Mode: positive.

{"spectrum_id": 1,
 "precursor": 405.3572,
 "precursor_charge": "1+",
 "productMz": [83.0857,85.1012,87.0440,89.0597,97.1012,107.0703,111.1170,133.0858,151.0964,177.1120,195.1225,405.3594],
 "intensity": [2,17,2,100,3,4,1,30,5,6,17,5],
 "ann": ["","C6H13+","","","","C4H11O3+","","","C6H15O4+","","C8H19O5+","C23H49O5+ (precursor)"]}
ID: The ion is C23H49O5+. Likely class: Organooxygen compounds. Estimated probability 1.00. tR 459 s.

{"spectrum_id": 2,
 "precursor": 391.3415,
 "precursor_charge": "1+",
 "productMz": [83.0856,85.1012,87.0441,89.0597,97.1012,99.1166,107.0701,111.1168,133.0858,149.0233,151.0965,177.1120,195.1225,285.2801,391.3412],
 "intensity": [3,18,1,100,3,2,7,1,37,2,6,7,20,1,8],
 "ann": ["","C6H13+","","","","","C4H11O3+","","","","C6H15O4+","","C8H19O5+","","C22H47O5+ (precursor)"]}
ID: The ion is C22H47O5+. Estimated probability 1.00. tR 439 s.

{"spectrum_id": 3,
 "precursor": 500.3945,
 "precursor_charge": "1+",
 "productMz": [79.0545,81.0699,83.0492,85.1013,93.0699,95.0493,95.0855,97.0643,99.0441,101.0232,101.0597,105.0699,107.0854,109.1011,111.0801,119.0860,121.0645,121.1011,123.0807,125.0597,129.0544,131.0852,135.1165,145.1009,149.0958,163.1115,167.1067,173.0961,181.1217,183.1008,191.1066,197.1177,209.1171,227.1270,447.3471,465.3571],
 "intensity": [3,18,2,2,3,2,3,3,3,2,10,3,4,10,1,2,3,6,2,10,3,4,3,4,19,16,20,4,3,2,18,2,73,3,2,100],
 "ann": ["","C6H9+","","","","","","","","","C5H9O2+","","C8H11+","C8H13+","","","","C9H13+","","C7H9O2+","","C10H11+","","C11H13+","C10H13O+","C11H15O+","C10H15O2+","","","","C12H15O2+","","C12H17O3+","","","C28H49O5+ (loss of H2O + NH3)"]}
ID: The ion is C28H54NO6+. Estimated probability 1.00. tR 483 s.

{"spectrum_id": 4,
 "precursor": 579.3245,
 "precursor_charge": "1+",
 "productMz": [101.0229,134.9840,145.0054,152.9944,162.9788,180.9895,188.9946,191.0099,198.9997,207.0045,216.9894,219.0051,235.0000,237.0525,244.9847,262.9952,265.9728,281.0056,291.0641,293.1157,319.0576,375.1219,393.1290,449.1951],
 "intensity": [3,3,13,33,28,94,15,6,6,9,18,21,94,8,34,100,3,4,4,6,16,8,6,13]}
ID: Unassigned. tR 446 s.

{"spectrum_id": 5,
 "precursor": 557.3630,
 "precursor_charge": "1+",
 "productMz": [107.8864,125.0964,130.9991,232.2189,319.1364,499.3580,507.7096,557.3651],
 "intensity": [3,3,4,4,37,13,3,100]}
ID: No confident match or formula. tR 450 s.

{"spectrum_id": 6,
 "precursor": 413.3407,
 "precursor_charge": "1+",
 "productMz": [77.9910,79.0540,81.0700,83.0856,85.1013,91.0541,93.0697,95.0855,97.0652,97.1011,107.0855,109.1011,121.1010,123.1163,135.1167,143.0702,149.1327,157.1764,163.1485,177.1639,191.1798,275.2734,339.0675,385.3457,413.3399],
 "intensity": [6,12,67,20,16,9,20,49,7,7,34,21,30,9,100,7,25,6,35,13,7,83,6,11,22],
 "ann": ["","C6H7+","C6H9+","C6H11+","C6H13+","C7H7+","C7H9+","C7H11+","C6H9O+","C7H13+","C8H11+","C8H13+","C9H13+","C9H15+","C10H15+","","C11H17+","","C12H19+","C13H21+","C14H23+","C20H35+","","C27H45O+ (loss of CO)","C28H45O2+ (precursor)"]}
ID: The ion is C28H45O2+. Estimated probability 0.96. tR 476 s.

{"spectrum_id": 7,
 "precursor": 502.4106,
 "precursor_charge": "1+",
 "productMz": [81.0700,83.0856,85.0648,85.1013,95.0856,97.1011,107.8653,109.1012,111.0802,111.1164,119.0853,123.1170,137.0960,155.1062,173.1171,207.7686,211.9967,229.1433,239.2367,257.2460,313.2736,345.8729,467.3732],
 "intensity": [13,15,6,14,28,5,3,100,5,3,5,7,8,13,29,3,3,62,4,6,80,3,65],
 "ann": ["C6H9+","C6H11+","C5H9O+","C6H13+","C7H11+","C7H13+","","C8H13+","C7H11O+","","C9H11+","C9H15+","C9H13O+","C9H15O2+","C9H17O3+","","","C12H21O4+","","","C19H37O3+","","C28H51O5+ (loss of H2O + NH3)"]}
ID: Tentative composition C28H56NO6+. tR 490 s.

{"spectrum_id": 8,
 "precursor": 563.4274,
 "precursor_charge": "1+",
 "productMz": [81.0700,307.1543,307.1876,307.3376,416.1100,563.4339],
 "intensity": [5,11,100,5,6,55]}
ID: Not annotated. tR 503 s.

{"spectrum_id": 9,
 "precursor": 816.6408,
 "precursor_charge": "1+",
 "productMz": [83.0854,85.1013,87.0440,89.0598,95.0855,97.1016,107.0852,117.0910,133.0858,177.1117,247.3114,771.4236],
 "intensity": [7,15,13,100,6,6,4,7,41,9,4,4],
 "ann": ["C6H11+","C6H13+","C4H7O2+","C4H9O2+","C7H11+","C7H13+","","C6H13O2+","C6H13O3+","C8H17O4+","",""]}
ID: C42H90NO13+; most likely C42H86O13 as [M+NH4]+. No structure assigned. Estimated probability 0.93. tR 498 s.
Ranked candidates for C42H86O13 [M+NH4]+: CCCCCCCCCCCCCCCCCCOCCOCCOCCOCCOCCOCCOCCOCCOCCOCCOCCOCCO, p=49% | not listed, p=51%

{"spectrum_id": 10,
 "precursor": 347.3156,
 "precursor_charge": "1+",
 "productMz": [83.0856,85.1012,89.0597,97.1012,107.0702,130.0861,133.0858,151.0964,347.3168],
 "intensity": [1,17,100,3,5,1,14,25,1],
 "ann": ["","C6H13+","","","C4H11O3+","","","C6H15O4+","C20H43O4+ (precursor)"]}
ID: The ion is C20H43O4+. Likely class: Organooxygen compounds. Estimated probability 1.00. tR 441 s.

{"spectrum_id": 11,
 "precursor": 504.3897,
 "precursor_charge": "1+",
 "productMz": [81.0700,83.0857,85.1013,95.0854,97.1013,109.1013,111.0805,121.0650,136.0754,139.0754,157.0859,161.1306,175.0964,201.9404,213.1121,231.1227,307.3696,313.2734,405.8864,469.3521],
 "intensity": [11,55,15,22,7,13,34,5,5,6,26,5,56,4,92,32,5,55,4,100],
 "ann": ["C6H9+","C6H11+","C6H13+","C7H11+","C7H13+","C8H13+","C7H11O+","C8H9O+","","C8H11O2+","C8H13O3+","","C8H15O4+","","C11H17O4+","C11H19O5+","","C19H37O3+","","C27H49O6+ (loss of H2O + NH3)"]}
ID: C27H54NO7+; most likely C27H50O7 as [M+NH4]+. No structure assigned. Estimated probability 0.97. tR 457 s.

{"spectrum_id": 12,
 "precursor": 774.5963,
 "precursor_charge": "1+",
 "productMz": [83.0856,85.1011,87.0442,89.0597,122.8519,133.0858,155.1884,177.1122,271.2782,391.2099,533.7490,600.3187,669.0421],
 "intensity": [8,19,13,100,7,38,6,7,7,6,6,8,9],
 "ann": ["C6H11+","C6H13+","C4H7O2+","C4H9O2+","","C6H13O3+","","C8H17O4+","","","","",""]}
ID: C39H84NO13+; most likely C39H80O13 as [M+NH4]+. No structure assigned. Estimated probability 0.94. tR 447 s.
Ranked candidates for C39H80O13 [M+NH4]+: CCCCCCCCCCCCCCCOCCOCCOCCOCCOCCOCCOCCOCCOCCOCCOCCOCCO, p=49% | not listed, p=51%

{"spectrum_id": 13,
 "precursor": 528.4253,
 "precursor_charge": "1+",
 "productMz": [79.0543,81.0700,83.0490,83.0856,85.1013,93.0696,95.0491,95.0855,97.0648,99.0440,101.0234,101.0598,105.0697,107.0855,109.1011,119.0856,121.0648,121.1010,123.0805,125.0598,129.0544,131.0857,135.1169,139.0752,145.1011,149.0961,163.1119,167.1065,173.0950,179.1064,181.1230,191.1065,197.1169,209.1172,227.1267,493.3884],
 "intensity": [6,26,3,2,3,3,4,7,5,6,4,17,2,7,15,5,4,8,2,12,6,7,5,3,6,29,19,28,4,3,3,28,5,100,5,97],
 "ann": ["C6H7+","C6H9+","","","","","C6H7O+","C7H11+","C6H9O+","C5H7O2+","C4H5O3+","C5H9O2+","","C8H11+","C8H13+","C9H11+","","C9H13+","","C7H9O2+","C6H9O3+","C10H11+","C10H15+","","C11H13+","C10H13O+","C11H15O+","C10H15O2+","","","","C12H15O2+","C11H17O3+","C12H17O3+","","C30H53O5+ (loss of H2O + NH3)"]}
ID: The ion is C30H58NO6+. Estimated probability 0.98. tR 506 s.

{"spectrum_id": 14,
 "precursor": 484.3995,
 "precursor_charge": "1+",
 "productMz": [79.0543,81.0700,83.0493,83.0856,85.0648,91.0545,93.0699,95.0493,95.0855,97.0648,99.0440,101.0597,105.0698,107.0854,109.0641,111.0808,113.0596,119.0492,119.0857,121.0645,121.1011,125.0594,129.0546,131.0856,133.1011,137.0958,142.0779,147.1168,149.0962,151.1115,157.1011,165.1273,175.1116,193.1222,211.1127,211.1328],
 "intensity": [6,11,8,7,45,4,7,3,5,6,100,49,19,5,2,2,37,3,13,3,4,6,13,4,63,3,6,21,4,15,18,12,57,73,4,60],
 "ann": ["C6H7+","C6H9+","C5H7O+","C6H11+","C5H9O+","C7H7+","C7H9+","","C7H11+","C6H9O+","C5H7O2+","C5H9O2+","C8H9+","C8H11+","","","C6H9O2+","","C9H11+","","","C7H9O2+","C6H9O3+","","C10H13+","","","C11H15+","C10H13O+","C10H15O+","C12H13+","C11H17O+","C12H15O+","C12H17O2+","","C12H19O3+"]}
ID: The ion is C28H54NO5+. Estimated probability 0.96. tR 496 s.

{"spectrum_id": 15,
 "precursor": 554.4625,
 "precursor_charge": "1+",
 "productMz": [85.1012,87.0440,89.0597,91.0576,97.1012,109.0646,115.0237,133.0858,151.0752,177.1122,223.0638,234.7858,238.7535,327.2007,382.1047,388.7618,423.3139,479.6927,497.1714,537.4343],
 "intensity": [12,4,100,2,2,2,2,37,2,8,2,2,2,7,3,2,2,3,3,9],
 "ann": ["C6H13+","C4H7O2+","","","","","","","","","","","","C14H31O8+","","","","","","C29H61O8+ (loss of NH3)"]}
ID: C29H64NO8+; most likely C29H60O8 as [M+NH4]+. No structure assigned. Likely class: Organooxygen compounds. Estimated probability 0.94. tR 456 s.
Ranked candidates for C29H60O8 [M+NH4]+: CCCCCCCCCCCCCCCOCCOCCOCCOCCOCCOCCOCCO, p=43% | CC(C)CCCC(C)CCCC(C)CCOCCOCCOCCOCCOCCOCCOCCO, p=4% | not listed, p=53%

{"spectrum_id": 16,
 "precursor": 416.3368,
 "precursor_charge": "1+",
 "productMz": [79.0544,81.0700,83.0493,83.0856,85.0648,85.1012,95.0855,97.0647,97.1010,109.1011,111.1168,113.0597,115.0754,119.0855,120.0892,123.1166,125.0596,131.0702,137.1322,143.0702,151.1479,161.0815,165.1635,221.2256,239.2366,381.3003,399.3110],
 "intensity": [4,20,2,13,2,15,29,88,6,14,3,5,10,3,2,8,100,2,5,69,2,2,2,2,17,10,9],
 "ann": ["C6H7+","C6H9+","","C6H11+","","C6H13+","C7H11+","C6H9O+","C7H13+","C8H13+","","C6H9O2+","C6H11O2+","","","C9H15+","C7H9O2+","","C10H17+","C7H11O3+","","","","","C16H31O+","C23H41O4+ (loss of H2O + NH3)","C23H43O5+ (loss of NH3)"]}
ID: The ion is C23H46NO5+. Estimated probability 1.00. tR 460 s.

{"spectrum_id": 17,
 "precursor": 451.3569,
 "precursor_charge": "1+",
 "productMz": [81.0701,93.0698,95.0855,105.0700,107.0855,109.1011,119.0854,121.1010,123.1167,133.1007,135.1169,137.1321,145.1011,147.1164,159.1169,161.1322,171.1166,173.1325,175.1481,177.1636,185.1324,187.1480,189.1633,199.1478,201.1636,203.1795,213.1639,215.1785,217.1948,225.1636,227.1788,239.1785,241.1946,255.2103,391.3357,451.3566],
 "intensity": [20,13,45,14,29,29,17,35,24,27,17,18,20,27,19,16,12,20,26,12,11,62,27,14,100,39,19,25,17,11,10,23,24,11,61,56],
 "ann": ["C6H9+","C7H9+","C7H11+","C8H9+","C8H11+","C8H13+","C9H11+","C9H13+","C9H15+","C10H13+","C10H15+","C10H17+","C11H13+","C11H15+","C12H15+","C12H17+","C13H15+","C13H17+","C13H19+","C13H21+","C14H17+","C14H19+","C14H21+","C15H19+","C15H21+","C15H23+","C16H21+","C16H23+","C16H25+","","","C18H23+","C18H25+","C19H27+","C29H43+ (loss of C2H4O2)","C31H47O2+ (precursor)"]}
ID: C31H48O3, seen as [M+H-H2O]+. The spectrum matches methyl betulonate, C=C(C)C1CCC2(C(=O)OC)CCC3(C)C(CCC4C5(C)CCC(=O)C(C)(C)C5CCC43C)C12 (MSI level 2). tR 478 s.

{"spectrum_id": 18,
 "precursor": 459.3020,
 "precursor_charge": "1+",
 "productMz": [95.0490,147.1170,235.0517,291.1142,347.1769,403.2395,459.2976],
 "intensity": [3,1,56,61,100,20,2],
 "ann": ["","","C12H12O3P+","C16H20O3P+","C20H28O3P+","C24H36O3P+ (loss of C4H8)","C28H44O3P+ (precursor)"]}
ID: C28H44O3P+; most likely C28H43O3P as [M+H]+. No structure assigned. Estimated probability 0.90. tR 502 s.
Ranked candidates for C28H43O3P [M+H]+: bis(2,4-ditert-butylphenyl) hydrogen phosphite, CC(C)(C)c1ccc(OP(O)Oc2ccc(C(C)(C)C)cc2C(C)(C)C)c(C(C)(C)C)c1, p=49% | bis(3,5-ditert-butylphenyl) hydrogen phosphite, CC(C)(C)c1cc(OP(O)Oc2cc(C(C)(C)C)cc(C(C)(C)C)c2)cc(C(C)(C)C)c1, p=3% | bis(3,4-ditert-butylphenyl) hydrogen phosphite, CC(C)(C)c1ccc(OP(O)Oc2ccc(C(C)(C)C)c(C(C)(C)C)c2)cc1C(C)(C)C, p=3% | not listed, p=45%

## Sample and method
Species named by the depositors: Homo sapiens
MS platform: Q Exactive
Setting: house
Extract: ethanol
Material: surface swab
Dataset: Homechem LCMS data
